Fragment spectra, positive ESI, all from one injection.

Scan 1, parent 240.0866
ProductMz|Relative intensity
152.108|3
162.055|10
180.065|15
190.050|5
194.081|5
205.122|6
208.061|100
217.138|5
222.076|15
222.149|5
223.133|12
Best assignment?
C11H14NO5+; most likely C11H13NO5 as [M+H]+. No structure assigned. Estimated probability 0.92. Retention time: 776 s.
Peaks: 162.055 = C9H8NO2+ (C2H6O3 lost); 180.065 = C9H10NO3+ (C2H4O2 lost); 190.050 = C10H8NO3+ (CH6O2 lost); 194.081 = C10H12NO3+ (CH2O2 lost); 208.061 = C10H10NO4+ (CH4O lost); 222.076 = C11H12NO4+ (H2O lost)

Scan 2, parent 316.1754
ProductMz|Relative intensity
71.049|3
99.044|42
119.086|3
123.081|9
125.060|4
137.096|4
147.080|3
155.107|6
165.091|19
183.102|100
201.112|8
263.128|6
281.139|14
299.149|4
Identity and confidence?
C15H26NO6+; most likely C15H22O6 as [M+NH4]+. No structure assigned. Estimated probability 0.98. Retention time: 776 s.
Peaks: 99.044 = C5H7O2+; 123.081 = C8H11O+; 155.107 = C9H15O2+; 165.091 = C10H13O2+; 183.102 = C10H15O3+; 201.112 = C10H17O4+; 263.128 = C15H19O4+ (2 H2O + NH3 lost); 281.139 = C15H21O5+ (H2O + NH3 lost); 299.149 = C15H23O6+ (NH3 lost)

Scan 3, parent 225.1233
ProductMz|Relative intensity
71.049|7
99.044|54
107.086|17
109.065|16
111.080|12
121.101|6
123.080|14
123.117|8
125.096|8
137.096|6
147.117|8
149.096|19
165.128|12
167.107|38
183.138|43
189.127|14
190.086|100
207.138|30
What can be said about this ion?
Ion formula C11H17N2O3+; adduct and structure open. Another ion of the same compound would help confirm this. Estimated probability 0.94. Retention time: 776 s.
Peaks: 71.049 = C4H7O+; 99.044 = C5H7O2+; 107.086 = C8H11+; 109.065 = C7H9O+; 111.080 = C7H11O+; 123.080 = C8H11O+; 123.117 = C9H15+; 125.096 = C8H13O+; 137.096 = C9H13O+ (C2H4N2O2 lost); 149.096 = C10H13O+ (CH4N2O2 lost); 167.107 = C10H15O2+ (CH2N2O lost); 190.086 = C11H12NO2+ (H2O + NH3 lost)

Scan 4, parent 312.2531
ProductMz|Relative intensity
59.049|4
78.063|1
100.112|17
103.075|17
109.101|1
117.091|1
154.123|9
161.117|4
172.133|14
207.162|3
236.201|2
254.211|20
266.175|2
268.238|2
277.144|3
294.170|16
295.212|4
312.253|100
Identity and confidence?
Tentative composition C18H34NO3+. Estimated probability 0.64. Retention time: 782 s.
Peaks: 59.049 = C3H7O+; 100.112 = C6H14N+; 103.075 = C5H11O2+; 109.101 = C8H13+; 117.091 = C6H13O2+; 154.123 = C9H16NO+; 161.117 = C8H17O3+; 172.133 = C9H18NO2+; 207.162 = C13H21NO+•; 236.201 = C15H26NO+ (C3H8O2 lost); 254.211 = C15H28NO2+ (C3H6O lost); 312.253 = C18H34NO3+ (precursor)

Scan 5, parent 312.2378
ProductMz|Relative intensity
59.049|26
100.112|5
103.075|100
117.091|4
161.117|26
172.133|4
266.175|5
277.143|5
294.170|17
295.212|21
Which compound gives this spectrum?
C14H34NO6+; most likely C14H30O6 as [M+NH4]+. No structure assigned. Likely class: Organooxygen compounds. Estimated probability 0.98. Retention time: 787 s.
Peaks: 59.049 = C3H7O+; 103.075 = C5H11O2+; 161.117 = C8H17O3+; 295.212 = C14H31O6+ (NH3 lost)

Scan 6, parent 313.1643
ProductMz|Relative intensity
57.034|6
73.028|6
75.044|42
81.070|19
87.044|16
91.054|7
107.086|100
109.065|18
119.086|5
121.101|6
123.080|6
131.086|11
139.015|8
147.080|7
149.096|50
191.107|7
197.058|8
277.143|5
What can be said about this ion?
Ion formula C16H25O6+; adduct and structure open. Estimated probability 1.00. Retention time: 788 s.
Peaks: 57.034 = C3H5O+; 73.028 = C3H5O2+; 75.044 = C3H7O2+; 81.070 = C6H9+; 87.044 = C4H7O2+; 91.054 = C7H7+; 107.086 = C8H11+; 109.065 = C7H9O+; 119.086 = C9H11+; 123.080 = C8H11O+; 131.086 = C10H11+; 147.080 = C10H11O+; 149.096 = C10H13O+; 191.107 = C12H15O2+; 277.143 = C16H21O4+ (2 H2O lost)

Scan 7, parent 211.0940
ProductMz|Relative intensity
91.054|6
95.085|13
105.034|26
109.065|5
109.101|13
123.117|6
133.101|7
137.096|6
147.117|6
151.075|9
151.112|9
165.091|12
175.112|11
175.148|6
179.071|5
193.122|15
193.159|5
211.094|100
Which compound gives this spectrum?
C9H16NaO4+; most likely C9H16O4 as [M+Na]+. No structure assigned. Likely class: Fatty Acyls. Another ion of the same compound would help confirm this. Estimated probability 0.91. Retention time: 788 s.
Peaks: 91.054 = C7H7+; 95.085 = C7H11+; 105.034 = C7H5O+; 109.065 = C7H9O+; 109.101 = C8H13+; 137.096 = C9H13O+ (H3NaO3 lost); 151.075 = C9H11O2+ (H5NaO2 lost); 211.094 = C9H16NaO4+ (precursor)

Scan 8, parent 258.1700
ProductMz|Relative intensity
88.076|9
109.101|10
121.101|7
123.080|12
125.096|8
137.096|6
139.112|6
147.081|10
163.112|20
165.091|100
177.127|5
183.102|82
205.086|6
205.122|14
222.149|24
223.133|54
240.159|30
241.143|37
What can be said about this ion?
Ion formula C13H24NO4+; adduct and structure open. Estimated probability 1.00. Retention time: 789 s.
Peaks: 109.101 = C8H13+; 123.080 = C8H11O+; 125.096 = C8H13O+; 137.096 = C9H13O+; 139.112 = C9H15O+; 147.081 = C10H11O+; 163.112 = C11H15O+ (C2H9NO3 lost); 165.091 = C10H13O2+ (C3H11NO2 lost); 177.127 = C12H17O+ (CH7NO3 lost); 183.102 = C10H15O3+ (C3H9NO lost); 205.122 = C13H17O2+ (2 H2O + NH3 lost); 222.149 = C13H20NO2+ (2 H2O lost); 223.133 = C13H19O3+ (H2O + NH3 lost); 240.159 = C13H22NO3+ (H2O lost); 241.143 = C13H21O4+ (NH3 lost)

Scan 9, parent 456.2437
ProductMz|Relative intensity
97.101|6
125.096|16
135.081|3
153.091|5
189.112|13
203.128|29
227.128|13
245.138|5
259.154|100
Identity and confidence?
C19H38NO11+; most likely C19H34O11 as [M+NH4]+. No structure assigned. Likely class: Glycerolipids. Estimated probability 1.00. Retention time: 792 s.
Peaks: 97.101 = C7H13+; 125.096 = C8H13O+; 153.091 = C9H13O2+; 189.112 = C9H17O4+; 203.128 = C10H19O4+; 227.128 = C12H19O4+; 245.138 = C12H21O5+; 259.154 = C13H23O5+

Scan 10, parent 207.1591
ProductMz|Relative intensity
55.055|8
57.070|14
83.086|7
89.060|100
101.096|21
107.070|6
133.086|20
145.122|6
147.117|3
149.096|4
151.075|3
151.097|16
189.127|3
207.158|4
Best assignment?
Triethylene glycol monobutyl ether, CCCCOCCOCCOCCO; C10H22O4, [M+H]+. No standard was run. Likely class: Organooxygen compounds. Estimated probability 0.94. Retention time: 793 s.
Structure candidates for C10H22O4 [M+H]+, most likely first: Triethylene glycol monobutyl ether, CCCCOCCOCCOCCO 94%; other 6%
Peaks: 55.055 = C4H7+; 57.070 = C4H9+ (piece *CCCC); 83.086 = C6H11+; 89.060 = C4H9O2+ (piece *CCOCCO); 101.096 = C6H13O+ (piece *CCOCCCC); 107.070 = C4H11O3+ (piece *OCCOCCO); 133.086 = C6H13O3+ (piece *CCOCCOCCO); 145.122 = C8H17O2+ (piece *CCOCCOCCCC); 151.097 = C6H15O4+ (piece *OCCOCCOCCO); 207.158 = C10H23O4+ (precursor)

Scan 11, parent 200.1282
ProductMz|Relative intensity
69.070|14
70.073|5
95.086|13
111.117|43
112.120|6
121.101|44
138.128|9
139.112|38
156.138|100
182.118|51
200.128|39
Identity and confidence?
Ion formula C10H18NO3+; adduct and structure open. Estimated probability 1.00. Retention time: 809 s.
Peaks: 69.070 = C5H9+; 95.086 = C7H11+; 111.117 = C8H15+ (C2H3NO3 lost); 138.128 = C9H16N+ (CH2O3 lost); 139.112 = C9H15O+ (CH3NO2 lost); 156.138 = C9H18NO+ (CO2 lost); 182.118 = C10H16NO2+ (H2O lost); 200.128 = C10H18NO3+ (precursor)

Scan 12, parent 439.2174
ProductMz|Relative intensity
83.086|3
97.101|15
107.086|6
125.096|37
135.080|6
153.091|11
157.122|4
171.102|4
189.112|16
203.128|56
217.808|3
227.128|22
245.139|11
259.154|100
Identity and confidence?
C19H35O11+; most likely C19H34O11 as [M+H]+. No structure assigned. Likely class: Glycerolipids. Estimated probability 0.99. Retention time: 810 s.
Peaks: 97.101 = C7H13+; 107.086 = C8H11+; 125.096 = C8H13O+; 135.080 = C9H11O+; 153.091 = C9H13O2+; 157.122 = C9H17O2+; 171.102 = C9H15O3+; 189.112 = C9H17O4+; 203.128 = C10H19O4+; 227.128 = C12H19O4+; 245.139 = C12H21O5+; 259.154 = C13H23O5+

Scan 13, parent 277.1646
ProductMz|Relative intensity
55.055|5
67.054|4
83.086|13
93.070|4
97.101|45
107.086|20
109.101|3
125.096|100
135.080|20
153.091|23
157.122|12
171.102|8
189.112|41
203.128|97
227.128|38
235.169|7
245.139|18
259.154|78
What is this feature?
C13H25O6+; most likely C13H24O6 as [M+H]+. No structure assigned. Estimated probability 0.99. Retention time: 810 s.
Structure candidates for C13H24O6 [M+H]+, most likely first: 9-O-(2,3-dihydroxypropyl) 1-O-methyl nonanedioate, COC(=O)CCCCCCCC(=O)OCC(O)CO (in silico) 14%; other 86%
Peaks: 55.055 = C4H7+; 67.054 = C5H7+; 83.086 = C6H11+; 97.101 = C7H13+; 107.086 = C8H11+; 125.096 = C8H13O+; 135.080 = C9H11O+; 157.122 = C9H17O2+; 171.102 = C9H15O3+; 189.112 = C9H17O4+ (C4H8O2 lost); 203.128 = C10H19O4+ (C3H6O2 lost); 227.128 = C12H19O4+ (CH6O2 lost); 245.139 = C12H21O5+ (CH4O lost); 259.154 = C13H23O5+ (H2O lost)

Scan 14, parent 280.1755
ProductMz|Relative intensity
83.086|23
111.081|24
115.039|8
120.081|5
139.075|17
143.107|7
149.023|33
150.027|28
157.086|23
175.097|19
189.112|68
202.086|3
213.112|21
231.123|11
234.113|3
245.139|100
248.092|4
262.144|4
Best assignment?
C12H26NO6+; most likely C12H22O6 as [M+NH4]+. No structure assigned. Estimated probability 0.99. Retention time: 810 s.
Peaks: 83.086 = C6H11+; 111.081 = C7H11O+; 115.039 = C5H7O3+; 139.075 = C8H11O2+; 143.107 = C8H15O2+; 175.097 = C8H15O4+; 189.112 = C9H17O4+ (C3H9NO2 lost); 213.112 = C11H17O4+ (CH9NO2 lost); 231.123 = C11H19O5+ (CH7NO lost); 245.139 = C12H21O5+ (H2O + NH3 lost)

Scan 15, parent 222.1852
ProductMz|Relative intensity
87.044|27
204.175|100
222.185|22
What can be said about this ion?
C14H24NO+; most likely C14H23NO as [M+H]+. No structure assigned. Estimated probability 0.97. Retention time: 812 s.
Peaks: 204.175 = C14H22N+ (H2O lost); 222.185 = C14H24NO+ (precursor)

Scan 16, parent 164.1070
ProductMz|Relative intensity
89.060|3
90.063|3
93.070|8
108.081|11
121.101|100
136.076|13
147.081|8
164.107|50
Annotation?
Ion formula C10H14NO+; adduct and structure open. Likely class: Benzene and substituted derivatives. Estimated probability 1.00. Retention time: 812 s.
Peaks: 93.070 = C7H9+ (C3H5NO lost); 108.081 = C7H10N+ (C3H4O lost); 136.076 = C8H10NO+ (C2H4 lost); 147.081 = C10H11O+ (NH3 lost); 164.107 = C10H14NO+ (precursor)

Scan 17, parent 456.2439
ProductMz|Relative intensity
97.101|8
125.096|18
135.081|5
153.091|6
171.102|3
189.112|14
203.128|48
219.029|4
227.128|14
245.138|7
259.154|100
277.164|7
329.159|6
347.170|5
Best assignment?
C19H38NO11+; most likely C19H34O11 as [M+NH4]+. No structure assigned. Likely class: Glycerolipids. Estimated probability 0.99. Retention time: 813 s.
Peaks: 97.101 = C7H13+; 125.096 = C8H13O+; 135.081 = C9H11O+; 153.091 = C9H13O2+; 189.112 = C9H17O4+; 203.128 = C10H19O4+; 227.128 = C12H19O4+; 245.138 = C12H21O5+; 259.154 = C13H23O5+; 277.164 = C13H25O6+; 329.159 = C16H25O7+; 347.170 = C16H27O8+

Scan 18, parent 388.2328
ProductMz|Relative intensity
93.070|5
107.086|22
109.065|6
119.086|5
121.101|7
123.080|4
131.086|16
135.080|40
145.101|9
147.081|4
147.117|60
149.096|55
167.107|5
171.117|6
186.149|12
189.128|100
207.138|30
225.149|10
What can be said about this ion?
C19H34NO7+; most likely C19H30O7 as [M+NH4]+. No structure assigned. Estimated probability 0.98. Retention time: 813 s.
Peaks: 93.070 = C7H9+; 107.086 = C8H11+; 109.065 = C7H9O+; 119.086 = C9H11+; 123.080 = C8H11O+; 131.086 = C10H11+; 135.080 = C9H11O+; 145.101 = C11H13+; 147.081 = C10H11O+; 147.117 = C11H15+; 149.096 = C10H13O+; 167.107 = C10H15O2+; 171.117 = C13H15+; 186.149 = C10H20NO2+; 189.128 = C13H17O+; 207.138 = C13H19O2+; 225.149 = C13H21O3+

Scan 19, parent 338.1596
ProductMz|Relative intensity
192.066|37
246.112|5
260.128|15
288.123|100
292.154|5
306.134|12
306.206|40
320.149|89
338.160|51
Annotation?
C17H24NO6+; most likely C17H23NO6 as [M+H]+. No structure assigned. Estimated probability 0.96. Retention time: 816 s.
Peaks: 192.066 = C10H10NO3+; 246.112 = C14H16NO3+ (C3H8O3 lost); 260.128 = C15H18NO3+ (C2H6O3 lost); 288.123 = C16H18NO4+ (CH6O2 lost); 292.154 = C16H22NO4+ (CH2O2 lost); 306.134 = C16H20NO5+ (CH4O lost); 320.149 = C17H22NO5+ (H2O lost); 338.160 = C17H24NO6+ (precursor)

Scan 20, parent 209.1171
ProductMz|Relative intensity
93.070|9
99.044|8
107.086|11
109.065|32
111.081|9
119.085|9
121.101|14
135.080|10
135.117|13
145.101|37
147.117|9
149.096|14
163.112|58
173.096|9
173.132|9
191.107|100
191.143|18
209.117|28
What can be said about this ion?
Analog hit: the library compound | CC(C(=O)O)=C1CCC2(C)CCC(=O)C(C)C2C1=O | [M+H]+ | delta -56.0262 | -C3H4O. Likely C12H16O3, observed as [M+H]+. The scaffold is a hypothesis. Retention time: 819 s.
Peaks: 93.070 = C7H9+; 107.086 = C8H11+; 109.065 = C7H9O+; 111.081 = C7H11O+ (C5H6O2 lost); 119.085 = C9H11+ (C3H6O3 lost); 135.080 = C9H11O+ (C3H6O2 lost); 135.117 = C10H15+ (C2H2O3 lost); 145.101 = C11H13+ (CH2O2 + H2O lost); 147.117 = C11H15+ (CH2O3 lost); 149.096 = C10H13O+ (C2H4O2 lost); 163.112 = C11H15O+ (CH2O2 lost); 173.096 = C12H13O+ (2 H2O lost); 191.107 = C12H15O2+ (H2O lost); 209.117 = C12H17O3+ (precursor)

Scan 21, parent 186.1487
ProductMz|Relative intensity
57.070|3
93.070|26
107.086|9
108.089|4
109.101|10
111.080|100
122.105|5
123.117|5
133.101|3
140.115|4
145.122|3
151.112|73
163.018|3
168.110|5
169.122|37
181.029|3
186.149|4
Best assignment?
C10H20NO2+; most likely C10H16O2 as [M+NH4]+. No structure assigned. Likely class: Organooxygen compounds. Estimated probability 0.99. Retention time: 820 s.
Peaks: 93.070 = C7H9+ (C3H11NO2 lost); 107.086 = C8H11+ (C2H9NO2 lost); 109.101 = C8H13+ (C2H7NO2 lost); 111.080 = C7H11O+ (C3H9NO lost); 123.117 = C9H15+ (CH5NO2 lost); 151.112 = C10H15O+ (H2O + NH3 lost); 169.122 = C10H17O2+ (NH3 lost); 186.149 = C10H20NO2+ (precursor)

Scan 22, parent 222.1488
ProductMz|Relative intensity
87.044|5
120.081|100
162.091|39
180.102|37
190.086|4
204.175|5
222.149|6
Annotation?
Ion formula C13H20NO2+; adduct and structure open. Likely class: Carboxylic acids and derivatives. Estimated probability 1.00. Retention time: 822 s.
Peaks: 87.044 = C4H7O2+; 120.081 = C8H10N+; 162.091 = C10H12NO+ (C3H8O lost); 180.102 = C10H14NO2+ (C3H6 lost); 222.149 = C13H20NO2+ (precursor)

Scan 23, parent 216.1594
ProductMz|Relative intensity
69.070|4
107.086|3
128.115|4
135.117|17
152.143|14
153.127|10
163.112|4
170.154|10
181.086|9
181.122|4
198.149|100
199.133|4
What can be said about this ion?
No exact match. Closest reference: a known compound, CCCC(C)CC(CN)CC(=O)O ([M+H]+ 188.1645), shifted by +27.9949 (+CO). That gives C11H21NO3 ([M+H]+). Treat the relationship as a lead only. Retention time: 824 s.
Peaks: 69.070 = C5H9+; 107.086 = C8H11+; 135.117 = C10H15+ (CH7NO3 lost); 152.143 = C10H18N+ (CH2O2 + H2O lost); 153.127 = C10H17O+ (CH5NO2 lost); 163.112 = C11H15O+ (2 H2O + NH3 lost); 170.154 = C10H20NO+ (CH2O2 lost); 181.122 = C11H17O2+ (H2O + NH3 lost); 198.149 = C11H20NO2+ (H2O lost); 199.133 = C11H19O3+ (NH3 lost)

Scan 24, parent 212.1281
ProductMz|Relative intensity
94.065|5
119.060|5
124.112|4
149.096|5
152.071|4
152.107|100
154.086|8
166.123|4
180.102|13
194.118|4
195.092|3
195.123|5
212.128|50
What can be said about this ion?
C11H18NO3+; most likely C11H17NO3 as [M+H]+. No structure assigned. Estimated probability 0.85. Retention time: 825 s.
Peaks: 94.065 = C6H8N+; 124.112 = C8H14N+ (C3H4O3 lost); 149.096 = C10H13O+ (CH5NO2 lost); 152.107 = C9H14NO+ (C2H4O2 lost); 154.086 = C8H12NO2+ (C3H6O lost); 166.123 = C10H16NO+ (CH2O2 lost); 180.102 = C10H14NO2+ (CH4O lost); 194.118 = C11H16NO2+ (H2O lost); 212.128 = C11H18NO3+ (precursor)

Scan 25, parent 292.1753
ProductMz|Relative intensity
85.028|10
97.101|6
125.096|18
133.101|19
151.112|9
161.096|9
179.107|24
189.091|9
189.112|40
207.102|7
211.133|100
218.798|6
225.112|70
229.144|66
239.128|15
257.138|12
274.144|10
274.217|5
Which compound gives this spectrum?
C13H26NO6+; most likely C13H22O6 as [M+NH4]+. No structure assigned. Estimated probability 0.99. Retention time: 827 s.
Peaks: 85.028 = C4H5O2+; 97.101 = C7H13+; 125.096 = C8H13O+; 133.101 = C10H13+; 151.112 = C10H15O+; 161.096 = C11H13O+; 179.107 = C11H15O2+; 189.091 = C12H13O2+; 189.112 = C9H17O4+; 207.102 = C12H15O3+ (CH11NO3 lost); 211.133 = C12H19O3+ (CH7NO3 lost); 225.112 = C12H17O4+ (CH9NO2 lost); 229.144 = C12H21O4+ (CH5NO2 lost); 239.128 = C13H19O4+ (2 H2O + NH3 lost); 257.138 = C13H21O5+ (H2O + NH3 lost)

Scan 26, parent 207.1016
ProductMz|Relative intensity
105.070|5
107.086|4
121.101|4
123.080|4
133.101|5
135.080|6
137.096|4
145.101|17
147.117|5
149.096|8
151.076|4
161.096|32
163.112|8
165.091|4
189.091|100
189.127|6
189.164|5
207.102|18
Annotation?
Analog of Terrecyclic Acid (C=C1C(=O)CC2C3CCC(C(=O)O)C12CC3(C)C); mass difference -42.0470, -C3H6. Likely C12H14O3, observed as [M+H]+. The scaffold is a hypothesis. Retention time: 828 s.
Peaks: 105.070 = C8H9+; 107.086 = C8H11+; 123.080 = C8H11O+ (C4H4O2 lost); 133.101 = C10H13+ (C2H2O3 lost); 135.080 = C9H11O+ (C3H4O2 lost); 145.101 = C11H13+ (CH2O3 lost); 151.076 = C9H11O2+ (C3H4O lost); 161.096 = C11H13O+ (CH2O2 lost); 165.091 = C10H13O2+ (C2H2O lost); 189.091 = C12H13O2+ (H2O lost); 207.102 = C12H15O3+ (precursor)

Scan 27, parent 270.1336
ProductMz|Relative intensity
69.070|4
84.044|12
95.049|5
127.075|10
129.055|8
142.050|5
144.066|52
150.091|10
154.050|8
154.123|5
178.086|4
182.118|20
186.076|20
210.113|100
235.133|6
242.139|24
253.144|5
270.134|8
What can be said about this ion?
Ion formula C13H20NO5+; adduct and structure open. Estimated probability 0.99. Retention time: 830 s.
Peaks: 69.070 = C5H9+; 84.044 = C4H6NO+; 95.049 = C6H7O+; 127.075 = C7H11O2+; 129.055 = C6H9O3+; 142.050 = C6H8NO3+; 144.066 = C6H10NO3+; 150.091 = C9H12NO+; 154.050 = C7H8NO3+; 154.123 = C9H16NO+; 178.086 = C10H12NO2+ (C3H8O3 lost); 182.118 = C10H16NO2+ (C3H4O3 lost); 186.076 = C8H12NO4+ (C5H8O lost); 210.113 = C11H16NO3+ (C2H4O2 lost); 242.139 = C12H20NO4+ (CO lost); 270.134 = C13H20NO5+ (precursor)

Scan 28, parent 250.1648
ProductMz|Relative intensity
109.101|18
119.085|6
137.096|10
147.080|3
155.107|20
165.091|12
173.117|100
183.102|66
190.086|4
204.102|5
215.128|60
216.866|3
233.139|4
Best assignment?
C11H24NO5+; most likely C11H20O5 as [M+NH4]+. No structure assigned. Estimated probability 0.99. Retention time: 831 s.
Peaks: 109.101 = C8H13+; 119.085 = C9H11+; 137.096 = C9H13O+; 155.107 = C9H15O2+ (C2H9NO3 lost); 165.091 = C10H13O2+ (CH11NO3 lost); 173.117 = C9H17O3+ (C2H7NO2 lost); 183.102 = C10H15O3+ (CH9NO2 lost); 215.128 = C11H19O4+ (H2O + NH3 lost)

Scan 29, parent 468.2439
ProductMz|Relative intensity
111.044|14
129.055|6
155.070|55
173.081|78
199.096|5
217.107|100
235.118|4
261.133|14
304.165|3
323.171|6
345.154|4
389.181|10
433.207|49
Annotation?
C20H38NO11+; most likely C20H34O11 as [M+NH4]+. No structure assigned. Likely class: Carboxylic acids and derivatives. Estimated probability 0.96. Retention time: 834 s.
Structure candidates for C20H34O11 [M+NH4]+, most likely first: O=C(O)CCCCC(=O)OCCOCCOCCOCCOC(=O)CCCCC(=O)O 7%; O=C(CCCCC(=O)OCCOCCOC(=O)CCCCC(=O)OCCO)OCCO (in silico) 5%; other 88%
Peaks: 111.044 = C6H7O2+; 129.055 = C6H9O3+; 155.070 = C8H11O3+; 173.081 = C8H13O4+; 199.096 = C10H15O4+; 217.107 = C10H17O5+; 261.133 = C12H21O6+; 323.171 = C14H27O8+; 389.181 = C18H29O9+ (C2H9NO2 lost); 433.207 = C20H33O10+ (H2O + NH3 lost)

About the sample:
Listed for the study as a whole: Synechococcus, environmental samples
Acquired on: Q Exactive HF
Preparation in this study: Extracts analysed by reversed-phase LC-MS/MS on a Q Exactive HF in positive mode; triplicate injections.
Method: positive mode LC-MS/MS, Q Exactive HF
Material: algae extract
Data set: DOM Interlab-LCMS 2021 - Lab24
MassIVE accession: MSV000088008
